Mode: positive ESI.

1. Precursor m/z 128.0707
[111.0440] 100 "C6H7O2+" / [110.0601] 91 "C6H8NO+" / [82.0651] 86 "C5H8N+" / [128.0706] 43 "precursor" / [100.0757] 28 "C5H10NO+" / [84.0806] 2
Interpretation: Composition C6H10NO2+; not identified further. Estimated probability 1.00. tR 6.8 min.

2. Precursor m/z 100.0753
[57.0699] 100 "C4H9+" / [82.0651] 74 "C5H8N+" / [83.0493] 37 "C5H7O+" / [66.9702] 16 / [72.0056] 13
Interpretation: Composition C5H10NO+; not identified further. Estimated probability 1.00. tR 9.0 min.

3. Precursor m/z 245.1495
[228.1231] 100 "C11H18NO4+" / [100.0757] 47 "C5H10NO+" / [209.1650] 15 / [227.1392] 14 "C11H19N2O3+" / [128.0707] 12 "C6H10NO2+" / [199.9618] 10 / [227.1756] 9 / [210.1126] 8 "C11H16NO3+" / [147.0428] 4 / [210.1681] 3 / [228.1452] 2
Interpretation: Composition C11H21N2O4+; not identified further. Estimated probability 0.92. tR 7.5 min.

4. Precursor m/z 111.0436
[83.0490] 100 "C5H7O+" / [102.9848] 35 / [94.0286] 20 / [105.9344] 4 / [99.9055] 3 / [61.9278] 3 / [69.9258] 3 / [89.1200] 3 / [51.9319] 3 / [88.0755] 2
Interpretation: Composition C6H7O2+; not identified further. Estimated probability 0.99. tR 9.9 min.

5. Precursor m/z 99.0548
[81.0446] 100 "C4H5N2+" / [72.0443] 75 "C3H6NO+" / [81.0697] 23 / [71.0491] 18 / [71.0603] 10 "C3H7N2+" / [72.0701] 8 / [82.0286] 7 "C4H4NO+" / [81.9272] 7 / [75.9192] 6 / [94.9456] 6 / [53.0086] 5 / [53.9166] 5
Interpretation: C4H7N2O+; most likely C4H6N2O as [M+H]+. No structure assigned. Estimated probability 0.98. tR 4.0 min.
Possible structures for C4H6N2O [M+H]+ (probability): 20% 1H-imidazol-5-ylmethanol, OCc1cnc[nH]1 | 9% 4,5-dihydropyrimidin-5-ol, OC1C=NC=NC1 | 3% N-(cyanomethyl)acetamide, CC(=O)NCC#N | 68% not listed

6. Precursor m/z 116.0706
[99.0441] 100 "C5H7O2+" / [88.0757] 55 "C4H10NO+" / [98.0600] 31 "C5H8NO+" / [71.0491] 29 "C4H7O+" / [102.9848] 15 / [70.0651] 13 "C4H8N+" / [98.0964] 5
Interpretation: Composition C5H10NO2+; not identified further. Estimated probability 0.99. tR 7.9 min.

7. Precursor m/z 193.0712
[176.0455] 100 "C8H6N3O2+" / [166.0611] 46 "C7H8N3O2+" / [150.0663] 30 "C7H8N3O+" / [165.0772] 12 "C7H9N4O+" / [193.0720] 3 "precursor" / [102.9848] 3 / [150.0301] 2 / [133.0397] 2
Interpretation: C8H9N4O2+; most likely C8H8N4O2 as [M+H]+. No structure assigned. Estimated probability 0.77. tR 8.2 min.

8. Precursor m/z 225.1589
[98.0964] 100 "C6H12N+" / [208.1332] 55 "C12H18NO2+" / [196.1332] 28 "C11H18NO2+" / [207.1492] 24 "C12H19N2O+" / [225.1597] 15 "precursor" / [207.1209] 9 / [198.1489] 9 "C11H20NO2+" / [102.9848] 6 / [120.0236] 5 / [208.0966] 4 / [180.1383] 3 / [147.0441] 3 / [105.0335] 3 / [206.9749] 3
Interpretation: Composition C12H21N2O2+; not identified further. Estimated probability 0.99. tR 9.1 min.

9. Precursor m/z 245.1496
[228.1239] 100 "C11H18NO4+" / [100.0760] 44 "C5H10NO+" / [227.1400] 13 "C11H19N2O3+" / [128.0712] 11 "C6H10NO2+" / [210.1134] 7 "C11H16NO3+"
Interpretation: Composition C11H21N2O4+; not identified further. Estimated probability 0.92. tR 6.9 min.

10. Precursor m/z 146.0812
[86.0965] 100 / [129.0741] 93 / [128.0708] 26 "C6H10NO2+" / [101.0710] 11 / [73.0360] 6 / [143.9950] 5
Interpretation: C6H12NO3+; most likely C6H11NO3 as [M+H]+. No structure assigned. Estimated probability 0.94. tR 7.4 min.
Possible structures for C6H11NO3 [M+H]+ (probability): 14% 4-acetamidobutanoate, CC(=O)NCCCC(=O)O | 86% not listed

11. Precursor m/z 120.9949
[102.9849] 100 "C3H3O2S+" / [109.0171] 14 / [118.0225] 6 / [100.0119] 4 / [93.0699] 4 / [112.0092] 3
Interpretation: C3H5O3S+; most likely C3H4O3S as [M+H]+. No structure assigned. Estimated probability 0.99. tR 8.6 min.
Possible structures for C3H4O3S [M+H]+ (probability): 28% 3-Mercaptopyruvic acid, O=C(O)C(=O)CS | 72% not listed

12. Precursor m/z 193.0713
[176.0456] 100 "C8H6N3O2+" / [166.0613] 37 "C7H8N3O2+" / [150.0664] 30 "C7H8N3O+" / [165.0773] 12 "C7H9N4O+" / [150.0302] 3 / [133.0398] 2 / [102.9849] 2
Interpretation: C8H9N4O2+; most likely C8H8N4O2 as [M+H]+. No structure assigned. Estimated probability 0.77. tR 8.7 min.

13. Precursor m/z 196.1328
[168.1386] 100 "C10H18NO+" / [128.0709] 69 "C6H10NO2+" / [178.1230] 47 "C11H16NO+" / [140.0709] 45 "C7H10NO2+" / [111.0443] 36 "C6H7O2+" / [112.0759] 23 "C6H10NO+" / [150.1281] 16 "C10H16N+" / [169.9331] 12 / [196.1336] 11 "precursor" / [120.0239] 10 / [86.0965] 9 "C5H12N+" / [179.9288] 9 / [100.0758] 7 "C5H10NO+" / [102.9850] 7
Interpretation: Composition C11H18NO2+; not identified further. Estimated probability 1.00. tR 9.6 min.

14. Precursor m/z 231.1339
[214.1074] 100 "C10H16NO4+" / [196.0968] 27 "C10H14NO3+" / [86.0600] 24 "C4H8NO+" / [213.1235] 16 "C10H17N2O3+" / [128.0707] 11 "C6H10NO2+" / [178.0863] 8 "C10H12NO2+"
Interpretation: Composition C10H19N2O4+; not identified further. Class: Carboxylic acids and derivatives. Estimated probability 0.96. tR 6.8 min.

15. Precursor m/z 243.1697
[226.1443] 100 "C12H20NO3+" / [225.1603] 40 "C12H21N2O2+" / [226.1079] 24 / [98.0966] 6 "C6H12N+" / [225.1314] 5 / [120.0239] 4 / [208.1337] 3 / [127.1233] 2 / [128.0710] 2 / [207.1496] 2
Interpretation: C12H23N2O3+; most likely C12H22N2O3 as [M+H]+. No structure assigned. Estimated probability 0.86. tR 9.6 min.
Possible structures for C12H22N2O3 [M+H]+ (probability): 14% NCCCCCCNC(=O)CC=CCC(=O)O (in silico) | 86% not listed

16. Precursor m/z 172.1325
[90.0549] 100 "C3H8NO2+" / [112.1121] 83 "C7H14N+" / [172.1332] 11 "precursor" / [154.0863] 8 / [120.0236] 6 / [102.9848] 6 / [72.0443] 5 "C3H6NO+" / [116.0706] 3 / [163.0515] 3 / [83.0854] 2
Interpretation: C9H18NO2+; most likely C9H17NO2 as [M+H]+. No structure assigned. Estimated probability 0.96. tR 9.1 min.

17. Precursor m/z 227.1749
[209.1653] 100 "C12H21N2O+" / [210.1130] 12 / [100.1123] 10 "C6H14N+" / [227.1760] 8 "precursor" / [100.0759] 4 "C5H10NO+" / [209.1285] 4 / [117.1389] 2
Interpretation: C12H23N2O2+; most likely C12H22N2O2 as [M+H]+. No structure assigned. Estimated probability 0.79. tR 9.6 min.
Possible structures for C12H22N2O2 [M+H]+ (probability): 12% 1,8-diazacyclotetradecane-2,7-dione, O=C1CCCCC(=O)NCCCCCCN1 | 88% not listed

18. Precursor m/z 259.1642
[242.1389] 100 "C12H20NO4+" / [114.0914] 22 "C6H12NO+" / [241.1550] 15 "C12H21N2O3+" / [242.1581] 13 / [128.0708] 9 "C6H10NO2+" / [224.1284] 6 "C12H18NO3+"
Interpretation: C12H23N2O4+; most likely C12H22N2O4 as [M+H]+. No structure assigned. Estimated probability 0.92. tR 9.0 min.
Possible structures for C12H22N2O4 [M+H]+ (probability): 12% NC(=O)CCCCC(=O)NCCCCCC(=O)O (in silico) | 88% not listed

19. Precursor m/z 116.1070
[98.0964] 100 "C6H12N+" / [99.0440] 26 / [70.0651] 14 "C4H8N+" / [88.0757] 8 "C4H10NO+" / [71.0491] 8 "C4H7O+" / [98.0601] 8
Interpretation: Composition C6H14NO+; not identified further. Estimated probability 1.00. tR 7.6 min.

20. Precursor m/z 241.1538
[224.1281] 100 "C12H18NO3+" / [114.0913] 43 "C6H12NO+" / [128.0707] 11 "C6H10NO2+" / [223.1442] 7 "C12H19N2O2+" / [223.1156] 4 / [206.1177] 4 / [113.1074] 4 / [96.0808] 3 / [102.9848] 2
Interpretation: Composition C12H21N2O3+; not identified further. Estimated probability 0.99. tR 9.1 min.

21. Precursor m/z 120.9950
[102.9848] 100 "C3H3O2S+" / [109.0172] 11 / [118.0225] 4 / [100.0120] 2
Interpretation: C3H5O3S+; most likely C3H4O3S as [M+H]+. No structure assigned. Estimated probability 0.99. tR 9.1 min.
Possible structures for C3H4O3S [M+H]+ (probability): 28% 3-Mercaptopyruvic acid, O=C(O)C(=O)CS | 72% not listed

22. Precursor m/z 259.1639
[242.1387] 100 "C12H20NO4+" / [114.0913] 25 "C6H12NO+" / [241.1549] 11 "C12H21N2O3+" / [128.0707] 10 "C6H10NO2+" / [224.1282] 7 "C12H18NO3+"
Interpretation: C12H23N2O4+; most likely C12H22N2O4 as [M+H]+. No structure assigned. Estimated probability 0.93. tR 8.5 min.
Possible structures for C12H22N2O4 [M+H]+ (probability): 12% NC(=O)CCCCC(=O)NCCCCCC(=O)O (in silico) | 88% not listed

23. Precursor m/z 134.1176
[116.1070] 100 "C6H14NO+" / [72.0807] 37 "C4H10N+" / [120.0236] 17 / [106.0080] 2
Interpretation: C6H16NO2+; most likely C6H15NO2 as [M+H]+. No structure assigned. Class: Organonitrogen compounds. Estimated probability 0.98. tR 5.1 min.

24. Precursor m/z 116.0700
[99.0441] 100 "C5H7O2+" / [98.0601] 31 "C5H8NO+" / [71.0492] 23 "C4H7O+" / [88.0757] 18 "C4H10NO+" / [102.9849] 12 / [70.0651] 8 "C4H8N+" / [98.0965] 5
Interpretation: Composition C5H10NO2+; not identified further. Estimated probability 0.99. tR 8.4 min.

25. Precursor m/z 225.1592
[98.0966] 100 "C6H12N+" / [208.1337] 57 "C12H18NO2+" / [196.1336] 27 "C11H18NO2+" / [207.1496] 21 "C12H19N2O+" / [225.1602] 16 "precursor" / [198.1493] 11 "C11H20NO2+" / [207.1213] 8 / [120.0239] 8 / [147.0444] 7 / [105.0337] 7 "C7H5O+" / [194.9382] 5 / [208.0970] 4 / [102.9851] 4 / [180.1388] 3
Interpretation: Composition C12H21N2O2+; not identified further. Estimated probability 0.99. tR 9.7 min.

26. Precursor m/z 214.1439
[196.1331] 100 "C11H18NO2+" / [214.1437] 12 "precursor" / [86.0964] 11 "C5H12N+" / [128.0706] 6 "C6H10NO2+" / [168.1383] 5 "C10H18NO+" / [140.0706] 3
Interpretation: C11H20NO3+; most likely C11H19NO3 as [M+H]+. No structure assigned. Estimated probability 0.93. tR 7.9 min.

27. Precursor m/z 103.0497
[86.0236] 100 "C3H4NO2+" / [85.0395] 12 "C3H5N2O+" / [55.0389] 3 / [53.9875] 3 / [75.0545] 3 / [77.0735] 3 / [81.0055] 3 / [69.0571] 3
Interpretation: C3H7N2O2+; most likely C3H6N2O2 as [M+H]+. No structure assigned. Estimated probability 0.97. tR 3.7 min.
Possible structures for C3H6N2O2 [M+H]+ (probability): 19% Malonamide, NC(=O)CC(N)=O | 4% 3-aminooxirane-2-carboxamide, NC(=O)C1OC1N | 4% 2-formamidoacetamide, NC(=O)CNC=O | 73% not listed

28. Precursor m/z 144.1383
[98.0964] 100 "C6H12N+" / [120.0236] 91 / [100.1120] 90 "C6H14N+" / [72.0807] 70 "C4H10N+" / [126.1278] 44 "C8H16N+" / [116.1070] 37 "C6H14NO+" / [74.0964] 29 "C4H12N+" / [144.1384] 24 "precursor" / [138.0341] 6 / [116.0031] 5 / [84.0806] 5 "C5H10N+" / [127.0079] 4 / [81.0696] 3 / [86.0962] 3
Interpretation: C8H18NO+; most likely C8H17NO as [M+H]+. No structure assigned. Estimated probability 0.97. tR 5.1 min.

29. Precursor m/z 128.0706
[111.0440] 100 "C6H7O2+" / [82.0651] 55 "C5H8N+" / [110.0601] 46 "C6H8NO+" / [100.0757] 28 "C5H10NO+" / [128.0707] 22 "precursor"
Interpretation: Composition C6H10NO2+; not identified further. Estimated probability 1.00. tR 7.3 min.

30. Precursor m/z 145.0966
[128.0706] 100 "C6H10NO2+" / [104.0086] 45 / [122.0192] 17 / [120.0236] 16 / [102.9848] 7 / [128.1071] 4 / [111.0439] 3 / [100.1119] 3 / [100.0754] 2
Interpretation: C6H13N2O2+; most likely C6H12N2O2 as [M+H]+. No structure assigned. Estimated probability 0.93. tR 9.9 min.
Possible structures for C6H12N2O2 [M+H]+ (probability): 38% Adipamide, NC(=O)CCCCC(N)=O | 62% not listed

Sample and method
Source given for the study: environmental samples
Mass spectrometer: LTQ Orbitrap Velos Pro
Preparation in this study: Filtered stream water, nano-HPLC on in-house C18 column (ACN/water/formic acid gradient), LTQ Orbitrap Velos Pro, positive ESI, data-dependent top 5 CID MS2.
Setting: East Elk stream
Health: hydraulic fracturing unimpacted
Material: stream water
Microcosm type: abiotic
Time: day 0
Treatment: DBNPA biocide
Dataset: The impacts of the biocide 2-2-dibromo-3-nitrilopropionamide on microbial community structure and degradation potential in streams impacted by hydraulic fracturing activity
Tags: DBNPA, small molecule, bromine, stream water, fracking, metabolite
Accession: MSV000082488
